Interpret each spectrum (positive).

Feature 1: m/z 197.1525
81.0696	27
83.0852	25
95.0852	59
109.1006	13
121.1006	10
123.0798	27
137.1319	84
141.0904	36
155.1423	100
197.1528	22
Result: The ion is C12H21O2+. Elutes at 7.8 min.
Assigned peaks: m/z 197.1528 precursor; m/z 155.1423 C10H19O+ (C2H2O lost); m/z 141.0904 C8H13O2+ (C4H8 lost); m/z 137.1319 C10H17+ (C2H4O2 lost); m/z 123.0798 C8H11O+ (C4H10O lost); m/z 121.1006 C9H13+ (C3H8O2 lost); m/z 109.1006 C8H13+ (C4H8O2 lost); m/z 95.0852 C7H11+; m/z 83.0852 C6H11+; m/z 81.0696 C6H9+

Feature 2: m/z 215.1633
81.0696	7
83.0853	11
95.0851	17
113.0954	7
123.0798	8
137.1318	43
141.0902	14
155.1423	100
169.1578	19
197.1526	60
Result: Likely formula C12H22O3 ([M+H]+, ion C12H23O3+). Elutes at 7.8 min.
Assigned peaks: m/z 197.1526 C12H21O2+ (H2O lost); m/z 169.1578 C11H21O+ (CH2O2 lost); m/z 155.1423 C10H19O+ (C2H4O2 lost); m/z 141.0902 C8H13O2+ (C4H10O lost); m/z 137.1318 C10H17+ (C2H6O3 lost); m/z 113.0954 C7H13O+; m/z 95.0851 C7H11+; m/z 83.0853 C6H11+; m/z 81.0696 C6H9+

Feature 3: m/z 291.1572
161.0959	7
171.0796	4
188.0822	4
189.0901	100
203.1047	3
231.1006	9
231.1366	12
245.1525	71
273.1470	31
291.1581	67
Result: The ion is C17H23O4+. Elutes at 7.8 min.
Assigned peaks: m/z 291.1581 precursor; m/z 273.1470 C17H21O3+ (H2O lost); m/z 245.1525 C16H21O2+ (CH2O2 lost); m/z 231.1366 C15H19O2+ (C2H4O2 lost); m/z 231.1006 C14H15O3+ (C3H8O lost); m/z 189.0901 C12H13O2+; m/z 171.0796 C12H11O+; m/z 161.0959 C11H13O+
Structure candidates for C17H22O4 [M+H]+, most likely first: Chermesinone A, CCC(C)C(=O)CC1C2=COC(C)=CC2=CC(=O)C1(C)O, p=0.34; something else, p=0.66

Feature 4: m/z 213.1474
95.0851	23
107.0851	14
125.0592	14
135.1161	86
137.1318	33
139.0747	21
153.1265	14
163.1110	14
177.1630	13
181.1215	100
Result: Likely formula C12H20O3 ([M+H]+, ion C12H21O3+). Elutes at 7.9 min.
Assigned peaks: m/z 181.1215 C11H17O2+ (CH4O lost); m/z 163.1110 C11H15O+ (CH6O2 lost); m/z 153.1265 C10H17O+ (C2H4O2 lost); m/z 139.0747 C8H11O2+ (C4H10O lost); m/z 137.1318 C10H17+ (C2H4O3 lost); m/z 135.1161 C10H15+ (C2H6O3 lost); m/z 125.0592 C7H9O2+ (C5H12O lost); m/z 107.0851 C8H11+; m/z 95.0851 C7H11+

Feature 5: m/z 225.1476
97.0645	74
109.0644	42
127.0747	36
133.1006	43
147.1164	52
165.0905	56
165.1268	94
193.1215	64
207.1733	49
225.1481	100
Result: Likely formula C13H20O3 ([M+H]+, ion C13H21O3+). Elutes at 8.0 min.
Assigned peaks: m/z 225.1481 precursor; m/z 193.1215 C12H17O2+ (CH4O lost); m/z 165.1268 C11H17O+ (C2H4O2 lost); m/z 165.0905 C10H13O2+ (C3H8O lost); m/z 147.1164 C11H15+ (C2H6O3 lost); m/z 133.1006 C10H13+ (C3H8O3 lost); m/z 127.0747 C7H11O2+ (C6H10O lost); m/z 109.0644 C7H9O+; m/z 97.0645 C6H9O+

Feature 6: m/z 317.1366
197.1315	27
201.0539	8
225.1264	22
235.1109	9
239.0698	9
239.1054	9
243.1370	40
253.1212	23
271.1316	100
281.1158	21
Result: The ion is C18H21O5+. Elutes at 8.0 min.
Assigned peaks: m/z 281.1158 C18H17O3+ (2 H2O lost); m/z 271.1316 C17H19O3+ (CH2O2 lost); m/z 253.1212 C17H17O2+ (CH2O2 + H2O lost); m/z 243.1370 C16H19O2+ (C2H2O3 lost); m/z 239.1054 C16H15O2+ (C2H6O3 lost); m/z 239.0698 C15H11O3+ (C3H10O2 lost); m/z 235.1109 C17H15O+ (CH6O4 lost); m/z 225.1264 C16H17O+ (C2H4O4 lost); m/z 201.0539 C12H9O3+; m/z 197.1315 C15H17+

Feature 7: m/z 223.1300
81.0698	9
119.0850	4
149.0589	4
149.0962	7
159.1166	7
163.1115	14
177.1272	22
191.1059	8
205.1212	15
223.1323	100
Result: The ion is C13H19O3+. Elutes at 8.0 min.
Assigned peaks: m/z 223.1323 precursor; m/z 205.1212 C13H17O2+ (H2O lost); m/z 191.1059 C12H15O2+ (CH4O lost); m/z 177.1272 C12H17O+ (CH2O2 lost); m/z 163.1115 C11H15O+ (C2H4O2 lost); m/z 159.1166 C12H15+ (CH2O2 + H2O lost); m/z 149.0962 C10H13O+ (C3H6O2 lost); m/z 149.0589 C9H9O2+ (C4H10O lost); m/z 119.0850 C9H11+; m/z 81.0698 C6H9+

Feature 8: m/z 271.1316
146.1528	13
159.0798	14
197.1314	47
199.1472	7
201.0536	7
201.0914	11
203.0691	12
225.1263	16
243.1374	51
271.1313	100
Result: The ion is C17H19O3+. Elutes at 8.1 min.
Assigned peaks: m/z 271.1313 precursor; m/z 243.1374 C16H19O2+ (CO lost); m/z 225.1263 C16H17O+ (CH2O2 lost); m/z 203.0691 C12H11O3+ (C5H8 lost); m/z 201.0536 C12H9O3+ (C5H10 lost); m/z 199.1472 C15H19+ (C2O3 lost); m/z 197.1314 C15H17+ (C2H2O3 lost); m/z 159.0798 C11H11O+

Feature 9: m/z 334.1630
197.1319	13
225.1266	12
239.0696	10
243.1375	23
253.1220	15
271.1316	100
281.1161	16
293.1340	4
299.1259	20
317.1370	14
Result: Likely formula C18H20O5 ([M+NH4]+, ion C18H24NO5+). Elutes at 8.1 min.
Assigned peaks: m/z 317.1370 C18H21O5+ (NH3 lost); m/z 299.1259 C18H19O4+ (H2O + NH3 lost); m/z 281.1161 C18H17O3+ (2 H2O + NH3 lost); m/z 271.1316 C17H19O3+ (CH5NO2 lost); m/z 253.1220 C17H17O2+ (CH7NO3 lost); m/z 243.1375 C16H19O2+ (C2H5NO3 lost); m/z 239.0696 C15H11O3+ (C3H13NO2 lost); m/z 225.1266 C16H17O+; m/z 197.1319 C15H17+
Structure candidates for C18H20O5 [M+NH4]+, most likely first: Lentinellic acid, CC1(C)CC2C3OC(=O)C(C(=O)O)=CC3=C3C(=O)CC3(C)C2C1, p=0.42; C=CC1OC(=O)C=C2C3(C)CCCC4(C)C(=O)OC(C43)C3OC213, p=0.08; 5beta-Hydroxy-cis-dehydrocrotonin, CC1CCC2(O)C=CC(=O)CC2C12CC(c1ccoc1)OC2=O, p=0.03; something else, p=0.47

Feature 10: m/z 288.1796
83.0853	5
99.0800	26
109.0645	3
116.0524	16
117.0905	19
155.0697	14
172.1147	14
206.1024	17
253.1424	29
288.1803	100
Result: The ion is C14H26NO5+. Elutes at 8.1 min.
Assigned peaks: m/z 288.1803 precursor; m/z 253.1424 C14H21O4+ (H2O + NH3 lost); m/z 206.1024 C8H16NO5+ (C6H10 lost); m/z 155.0697 C8H11O3+; m/z 117.0905 C6H13O2+; m/z 109.0645 C7H9O+; m/z 99.0800 C6H11O+; m/z 83.0853 C6H11+

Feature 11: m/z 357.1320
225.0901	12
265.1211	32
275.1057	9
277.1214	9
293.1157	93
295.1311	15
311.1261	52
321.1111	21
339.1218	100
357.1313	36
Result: The ion is C20H21O6+. Elutes at 8.1 min.
Assigned peaks: m/z 357.1313 precursor; m/z 339.1218 C20H19O5+ (H2O lost); m/z 321.1111 C20H17O4+ (2 H2O lost); m/z 311.1261 C19H19O4+ (CH2O2 lost); m/z 295.1311 C19H19O3+ (CH2O3 lost); m/z 293.1157 C19H17O3+ (CH2O2 + H2O lost); m/z 277.1214 C19H17O2+ (CH4O4 lost); m/z 275.1057 C19H15O2+ (CH6O4 lost); m/z 265.1211 C18H17O2+ (C2H4O4 lost); m/z 225.0901 C15H13O2+

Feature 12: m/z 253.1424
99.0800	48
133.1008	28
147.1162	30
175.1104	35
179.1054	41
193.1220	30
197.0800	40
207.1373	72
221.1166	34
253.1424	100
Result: The ion is C14H21O4+. Co-elutes with scan 10, which gives this ion as a fragment: possibly formed in the source. Elutes at 8.1 min.
Assigned peaks: m/z 253.1424 precursor; m/z 221.1166 C13H17O3+ (CH4O lost); m/z 207.1373 C13H19O2+ (CH2O2 lost); m/z 197.0800 C10H13O4+ (C4H8 lost); m/z 193.1220 C12H17O2+ (C2H4O2 lost); m/z 179.1054 C11H15O2+ (C3H6O2 lost); m/z 175.1104 C12H15O+ (C2H6O3 lost); m/z 147.1162 C11H15+; m/z 133.1008 C10H13+; m/z 99.0800 C6H11O+

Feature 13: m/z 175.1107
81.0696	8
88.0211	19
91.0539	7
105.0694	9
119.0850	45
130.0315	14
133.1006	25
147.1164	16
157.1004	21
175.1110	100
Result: The ion is C12H15O+. Elutes at 8.2 min.
Assigned peaks: m/z 175.1110 precursor; m/z 157.1004 C12H13+ (H2O lost); m/z 147.1164 C11H15+ (CO lost); m/z 133.1006 C10H13+ (C2H2O lost); m/z 119.0850 C9H11+ (C3H4O lost); m/z 105.0694 C8H9+ (C4H6O lost); m/z 91.0539 C7H7+ (C5H8O lost); m/z 81.0696 C6H9+ (C6H6O lost)

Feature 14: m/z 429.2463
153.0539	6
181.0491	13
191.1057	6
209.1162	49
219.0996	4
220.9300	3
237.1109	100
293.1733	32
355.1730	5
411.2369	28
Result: The ion is C22H37O8+. Elutes at 8.2 min.
Assigned peaks: m/z 411.2369 C22H35O7+ (H2O lost); m/z 355.1730 C18H27O7+ (C4H10O lost); m/z 293.1733 C17H25O4+; m/z 237.1109 C13H17O4+; m/z 209.1162 C12H17O3+; m/z 191.1057 C12H15O2+; m/z 181.0491 C9H9O4+; m/z 153.0539 C8H9O3+

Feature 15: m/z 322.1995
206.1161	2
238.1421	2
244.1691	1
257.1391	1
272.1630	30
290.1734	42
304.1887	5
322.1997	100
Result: The ion is C18H28NO4+. Elutes at 8.2 min.
Assigned peaks: m/z 322.1997 precursor; m/z 304.1887 C18H26NO3+ (H2O lost); m/z 290.1734 C17H24NO3+ (CH4O lost); m/z 272.1630 C17H22NO2+ (CH6O2 lost); m/z 238.1421 C13H20NO3+ (C5H8O lost); m/z 206.1161 C12H16NO2+
Structure candidates for C18H27NO4 [M+H]+, most likely first: CCCC(=C1C(=O)CC(C)(C)C(C(=O)OC)C1=O)N1CCCC1, p=0.11; CCCC(=O)C1=C(N2CCCC2)CC(C)(C)C(C(=O)OC)C1=O, p=0.04; something else, p=0.85

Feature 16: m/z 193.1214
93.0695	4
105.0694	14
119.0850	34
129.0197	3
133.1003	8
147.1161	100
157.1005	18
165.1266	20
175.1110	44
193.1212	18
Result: The ion is C12H17O2+. Elutes at 8.5 min.
Assigned peaks: m/z 193.1212 precursor; m/z 175.1110 C12H15O+ (H2O lost); m/z 165.1266 C11H17O+ (CO lost); m/z 157.1005 C12H13+ (2 H2O lost); m/z 147.1161 C11H15+ (CH2O2 lost); m/z 133.1003 C10H13+ (C2H4O2 lost); m/z 119.0850 C9H11+ (C3H6O2 lost); m/z 105.0694 C8H9+ (C4H8O2 lost)

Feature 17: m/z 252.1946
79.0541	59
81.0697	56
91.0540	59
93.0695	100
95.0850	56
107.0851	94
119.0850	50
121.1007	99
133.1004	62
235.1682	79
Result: The ion is C15H26NO2+. Elutes at 8.6 min.
Assigned peaks: m/z 235.1682 C15H23O2+ (NH3 lost); m/z 133.1004 C10H13+; m/z 121.1007 C9H13+; m/z 119.0850 C9H11+; m/z 107.0851 C8H11+; m/z 95.0850 C7H11+; m/z 93.0695 C7H9+; m/z 91.0540 C7H7+; m/z 81.0697 C6H9+; m/z 79.0541 C6H7+

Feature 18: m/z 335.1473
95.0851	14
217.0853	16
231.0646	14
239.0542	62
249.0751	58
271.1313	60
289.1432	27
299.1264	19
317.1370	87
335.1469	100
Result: The ion is C18H23O6+. Elutes at 8.6 min.
Assigned peaks: m/z 335.1469 precursor; m/z 317.1370 C18H21O5+ (H2O lost); m/z 299.1264 C18H19O4+ (2 H2O lost); m/z 289.1432 C17H21O4+ (CH2O2 lost); m/z 271.1313 C17H19O3+ (CH2O2 + H2O lost); m/z 249.0751 C13H13O5+ (C5H10O lost); m/z 239.0542 C11H11O6+ (C7H12 lost); m/z 231.0646 C13H11O4+; m/z 217.0853 C13H13O3+; m/z 95.0851 C7H11+

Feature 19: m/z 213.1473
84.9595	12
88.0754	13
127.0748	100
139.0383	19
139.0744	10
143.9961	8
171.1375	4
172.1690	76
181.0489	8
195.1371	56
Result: Likely formula C12H20O3 ([M+H]+, ion C12H21O3+). Elutes at 8.7 min.
Assigned peaks: m/z 195.1371 C12H19O2+ (H2O lost); m/z 139.0744 C8H11O2+ (C4H10O lost); m/z 127.0748 C7H11O2+ (C5H10O lost)

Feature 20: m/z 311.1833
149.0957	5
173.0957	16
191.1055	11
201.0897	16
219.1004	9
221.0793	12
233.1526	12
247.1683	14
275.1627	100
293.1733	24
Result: The ion is C17H27O5+. Elutes at 8.8 min.
Assigned peaks: m/z 293.1733 C17H25O4+ (H2O lost); m/z 275.1627 C17H23O3+ (2 H2O lost); m/z 247.1683 C16H23O2+ (CH2O2 + H2O lost); m/z 233.1526 C15H21O2+ (C2H6O3 lost); m/z 191.1055 C12H15O2+; m/z 149.0957 C10H13O+

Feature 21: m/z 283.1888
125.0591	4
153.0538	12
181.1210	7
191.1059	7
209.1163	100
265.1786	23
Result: Likely formula C16H26O4 ([M+H]+, ion C16H27O4+). Elutes at 8.8 min.
Assigned peaks: m/z 265.1786 C16H25O3+ (H2O lost); m/z 209.1163 C12H17O3+ (C4H10O lost); m/z 181.1210 C11H17O2+; m/z 153.0538 C8H9O3+; m/z 125.0591 C7H9O2+

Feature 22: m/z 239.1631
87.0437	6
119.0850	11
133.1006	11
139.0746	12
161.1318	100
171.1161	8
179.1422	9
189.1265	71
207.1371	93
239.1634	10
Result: The ion is C14H23O3+. Elutes at 8.8 min.
Assigned peaks: m/z 239.1634 precursor; m/z 207.1371 C13H19O2+ (CH4O lost); m/z 189.1265 C13H17O+ (CH6O2 lost); m/z 179.1422 C12H19O+ (C2H4O2 lost); m/z 171.1161 C13H15+ (CH8O3 lost); m/z 161.1318 C12H17+ (C2H6O3 lost); m/z 139.0746 C8H11O2+; m/z 133.1006 C10H13+; m/z 119.0850 C9H11+; m/z 87.0437 C4H7O2+

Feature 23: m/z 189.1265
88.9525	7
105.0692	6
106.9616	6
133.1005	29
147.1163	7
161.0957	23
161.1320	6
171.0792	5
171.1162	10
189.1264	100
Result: The ion is C13H17O+. Elutes at 8.9 min.
Assigned peaks: m/z 189.1264 precursor; m/z 171.1162 C13H15+ (H2O lost); m/z 161.1320 C12H17+ (CO lost); m/z 161.0957 C11H13O+ (C2H4 lost); m/z 147.1163 C11H15+ (C2H2O lost); m/z 133.1005 C10H13+ (C3H4O lost); m/z 105.0692 C8H9+ (C5H8O lost)

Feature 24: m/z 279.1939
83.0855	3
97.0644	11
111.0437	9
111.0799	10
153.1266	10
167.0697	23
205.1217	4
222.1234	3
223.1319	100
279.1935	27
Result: The ion is C17H27O3+. Elutes at 9.0 min.
Assigned peaks: m/z 279.1935 precursor; m/z 223.1319 C13H19O3+ (C4H8 lost); m/z 205.1217 C13H17O2+ (C4H10O lost); m/z 167.0697 C9H11O3+; m/z 153.1266 C10H17O+; m/z 111.0799 C7H11O+; m/z 111.0437 C6H7O2+; m/z 97.0644 C6H9O+

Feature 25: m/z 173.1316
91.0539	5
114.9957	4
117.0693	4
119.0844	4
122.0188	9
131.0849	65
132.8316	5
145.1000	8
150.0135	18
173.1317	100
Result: The ion is C13H17+. Elutes at 9.1 min.
Assigned peaks: m/z 173.1317 precursor; m/z 145.1000 C11H13+ (C2H4 lost); m/z 131.0849 C10H11+ (C3H6 lost); m/z 119.0844 C9H11+ (C4H6 lost); m/z 117.0693 C9H9+ (C4H8 lost); m/z 91.0539 C7H7+ (C6H10 lost)
Structure candidates for C13H18O [M+H-H2O]+, most likely first: 1,4,4-trimethyl-2,3-dihydronaphthalen-1-ol, CC1(C)CCC(C)(O)c2ccccc21, p=0.08; 2-(5,6,7,8-tetrahydronaphthalen-2-yl)propan-2-ol, CC(C)(O)c1ccc2c(c1)CCCC2, p=0.04; 2-(5,6,7,8-tetrahydronaphthalen-1-yl)propan-2-ol, CC(C)(O)c1cccc2c1CCCC2, p=0.03; something else, p=0.85

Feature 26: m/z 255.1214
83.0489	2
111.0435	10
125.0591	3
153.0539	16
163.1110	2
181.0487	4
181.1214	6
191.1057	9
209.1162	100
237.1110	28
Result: The ion is C13H19O5+. Elutes at 9.2 min.
Assigned peaks: m/z 237.1110 C13H17O4+ (H2O lost); m/z 209.1162 C12H17O3+ (CH2O2 lost); m/z 191.1057 C12H15O2+ (CH2O2 + H2O lost); m/z 181.1214 C11H17O2+ (C2H2O3 lost); m/z 153.0539 C8H9O3+; m/z 111.0435 C6H7O2+

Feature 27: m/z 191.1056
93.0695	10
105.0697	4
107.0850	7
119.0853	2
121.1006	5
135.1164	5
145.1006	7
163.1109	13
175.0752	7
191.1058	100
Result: The ion is C12H15O2+. Elutes at 9.2 min.
Assigned peaks: m/z 191.1058 precursor; m/z 175.0752 C11H11O2+ (CH4 lost); m/z 163.1109 C11H15O+ (CO lost); m/z 145.1006 C11H13+ (CH2O2 lost); m/z 135.1164 C10H15+ (C2O2 lost); m/z 121.1006 C9H13+ (C3H2O2 lost); m/z 119.0853 C9H11+ (C3H4O2 lost); m/z 107.0850 C8H11+ (C4H4O2 lost); m/z 105.0697 C8H9+ (C4H6O2 lost); m/z 93.0695 C7H9+ (C5H6O2 lost)

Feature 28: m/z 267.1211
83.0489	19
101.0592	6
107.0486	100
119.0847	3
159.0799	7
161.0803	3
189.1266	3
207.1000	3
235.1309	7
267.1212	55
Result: The ion is C14H19O5+. Elutes at 9.3 min.
Assigned peaks: m/z 267.1212 precursor; m/z 159.0799 C11H11O+; m/z 107.0486 C7H7O+; m/z 101.0592 C5H9O2+; m/z 83.0489 C5H7O+

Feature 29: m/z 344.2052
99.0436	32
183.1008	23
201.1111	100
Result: The ion is C17H30NO6+. Elutes at 9.4 min.
Assigned peaks: m/z 201.1111 C10H17O4+; m/z 183.1008 C10H15O3+; m/z 99.0436 C5H7O2+

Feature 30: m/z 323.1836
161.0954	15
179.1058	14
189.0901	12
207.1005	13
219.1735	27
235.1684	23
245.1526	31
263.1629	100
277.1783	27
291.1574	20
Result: The ion is C18H27O5+. Elutes at 9.5 min.
Assigned peaks: m/z 291.1574 C17H23O4+ (CH4O lost); m/z 277.1783 C17H25O3+ (CH2O2 lost); m/z 263.1629 C16H23O3+ (C2H4O2 lost); m/z 245.1526 C16H21O2+ (C2H6O3 lost); m/z 235.1684 C15H23O2+ (C3H4O3 lost); m/z 219.1735 C15H23O+; m/z 207.1005 C12H15O3+; m/z 189.0901 C12H13O2+; m/z 179.1058 C11H15O2+; m/z 161.0954 C11H13O+

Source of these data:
Source given for the study: environmental samples
Mass spectrometer: Q Exactive
Extract: solid phase extraction (PPL), methanol
Method: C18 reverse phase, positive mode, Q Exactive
Setting: Amazon rain-forest soil
Material: soil dissolved organic matter
Dataset: Soil DOM
